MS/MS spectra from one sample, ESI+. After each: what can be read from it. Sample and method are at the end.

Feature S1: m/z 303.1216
strong (>30%): 179.0697 [C10H11O3+] 151.0749 [C9H11O2+] 147.0436 [C9H7O2+]
medium (5-30%): 303.1208 [C17H19O5+ (precursor)] 177.0542 [C10H9O3+] 153.0177 [C7H5O4+] 151.0386 [C8H7O3+] 137.0593 [C8H9O2+]
weak (<5%): 171.0283 [C7H7O5+]
Interpretation: Composition C17H19O5+; not identified further. (p = 1.00). Elutes at 6.2 min.

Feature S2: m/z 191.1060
strong (>30%): 191.1054 [C12H15O2+ (precursor)]
weak (<5%): 173.1317 173.0952 [C12H13O+ loss of H2O] 173.0592 167.9759 163.1108 [C11H15O+ loss of CO] 163.0745 [C10H11O2+ loss of C2H4] 149.0954 [C10H13O+ loss of C2H2O] 145.1005 [C11H13+ loss of CH2O2] 135.0800 [C9H11O+ loss of C3H4O] 131.0852 [C10H11+ loss of C2H4O2]
Interpretation: Composition C12H15O2+; not identified further. (p = 0.99). Elutes at 6.2 min.

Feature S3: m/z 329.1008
strong (>30%): 329.1003 [C18H17O6+ (precursor)]
medium (5-30%): 311.0902 [C18H15O5+ loss of H2O] 301.1059 [C17H17O5+ loss of CO] 287.0901 [C16H15O5+ loss of C2H2O] 286.0823 [C16H14O5+•] 284.2575 283.0955 [C17H15O4+ loss of CH2O2] 269.0797 [C16H13O4+ loss of C2H4O2] 205.0848 [C12H13O3+] 177.0540 [C10H9O3+] 151.0383 [C8H7O3+]
weak (<5%): 311.3036 311.1259 297.0744 [C17H13O5+ loss of CH4O] 287.1260 285.1105 [C17H17O4+ loss of CO2] 283.1314 279.0624 273.1103 [C16H17O4+ loss of C2O2] 269.1159 266.2460 255.1001 [C16H15O3+ loss of C2H2O3] 255.0638 [C15H11O4+ loss of C3H6O2] 253.0845 [C16H13O3+ loss of C2H4O3] 241.0857 [C15H13O3+ loss of C3H4O3] 205.0489 [C11H9O4+] 191.0688 [C11H11O3+] 137.0590 [C8H9O2+]
Interpretation: Composition C18H17O6+; not identified further. (p = 1.00). Elutes at 6.2 min.

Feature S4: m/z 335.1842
strong (>30%): 335.1823 [C19H27O5+ (precursor)] 271.1684 [C18H23O2+ loss of CH2O2 + H2O]
medium (5-30%): 289.1788 [C18H25O3+ loss of CH2O2] 215.1059 [C14H15O2+] 125.0593 [C7H9O2+]
weak (<5%): 317.1737 [C19H25O4+ loss of H2O] 243.0645 219.0645
Interpretation: Tentative composition C19H27O5+. (p = 0.74). Elutes at 6.4 min.

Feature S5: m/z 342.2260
strong (>30%): 172.1329 [C9H18NO2+] 154.1222 [C9H16NO+]
medium (5-30%): 324.1257 306.2042 [C18H28NO3+ loss of 2 H2O]
weak (<5%): 324.3233 324.2154 [C18H30NO4+ loss of H2O] 324.0912 310.1093 310.0755 298.1432 296.0999 218.0875 189.1111 125.0954 116.1065 109.1005
Interpretation: Likely formula C18H31NO5 ([M+H]+, ion C18H32NO5+). (p = 0.93). Elutes at 6.3 min.
Candidates for C18H31NO5 [M+H]+, with the chance of each: O=C(O)CCCCCCCC(=O)NCC1(CC(=O)O)CCCCC1 (in silico) 0.12; none of these 0.88

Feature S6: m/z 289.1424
strong (>30%): 289.1424 [C17H21O4+ (precursor)] 229.0852 [C14H13O3+ loss of C3H8O] 215.0694 [C13H11O3+ loss of C4H10O]
medium (5-30%): 279.0212 271.1688 271.1314 [C17H19O3+ loss of H2O] 271.0954 257.0800 247.0951 [C14H15O4+ loss of C3H6] 243.1734 243.1373 [C16H19O2+ loss of CH2O2] 243.1011 [C15H15O3+ loss of C2H6O] 229.1200 225.1632 213.0909 [C14H13O2+ loss of C3H8O2] 211.0747 [C14H11O2+ loss of C3H10O2] 201.0906 [C13H13O2+ loss of C4H8O2] 197.0585 187.0747 [C12H11O2+] 165.0909 [C10H13O2+] 165.0538 [C9H9O3+] 161.0591 [C10H9O2+] 151.0384 [C8H7O3+] 139.0383 [C7H7O3+] 137.0592 [C8H9O2+] 123.0435 [C7H7O2+]
weak (<5%): 261.1078 247.1302
Interpretation: Composition C17H21O4+; not identified further. (p = 0.98). Elutes at 6.6 min.

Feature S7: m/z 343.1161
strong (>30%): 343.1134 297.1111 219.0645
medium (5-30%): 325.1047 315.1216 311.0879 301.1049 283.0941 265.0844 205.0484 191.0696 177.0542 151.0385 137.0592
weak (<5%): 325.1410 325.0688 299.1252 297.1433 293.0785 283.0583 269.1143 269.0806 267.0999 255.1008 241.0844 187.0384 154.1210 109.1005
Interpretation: No confident match or formula. Elutes at 6.3 min.

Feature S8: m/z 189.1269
strong (>30%): 189.1265 [C13H17O+ (precursor)]
medium (5-30%): 171.1164 [C13H15+ loss of H2O] 161.0957 [C11H13O+ loss of C2H4]
weak (<5%): 174.1033 174.0670 171.0803 169.0599 161.1320 [C12H17+ loss of CO] 161.0594 159.1164 [C12H15+ loss of CH2O] 156.0927 [C12H12+•] 147.1164 [C11H15+ loss of C2H2O] 147.0799 [C10H11O+ loss of C3H6] 145.1006 [C11H13+ loss of C2H4O] 143.0851 [C11H11+ loss of C2H6O] 133.1006 [C10H13+ loss of C3H4O] 133.0647 [C9H9O+ loss of C4H8] 119.0850 [C9H11+ loss of C4H6O] 119.0489 [C8H7O+ loss of C5H10]
Interpretation: Composition C13H17O+; not identified further. (p = 1.00). Elutes at 6.4 min.

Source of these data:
Source given for the study: environmental samples
Instrument: LTQ Orbitrap Elite
Run details: material: sea spray aerosol on filter
Title: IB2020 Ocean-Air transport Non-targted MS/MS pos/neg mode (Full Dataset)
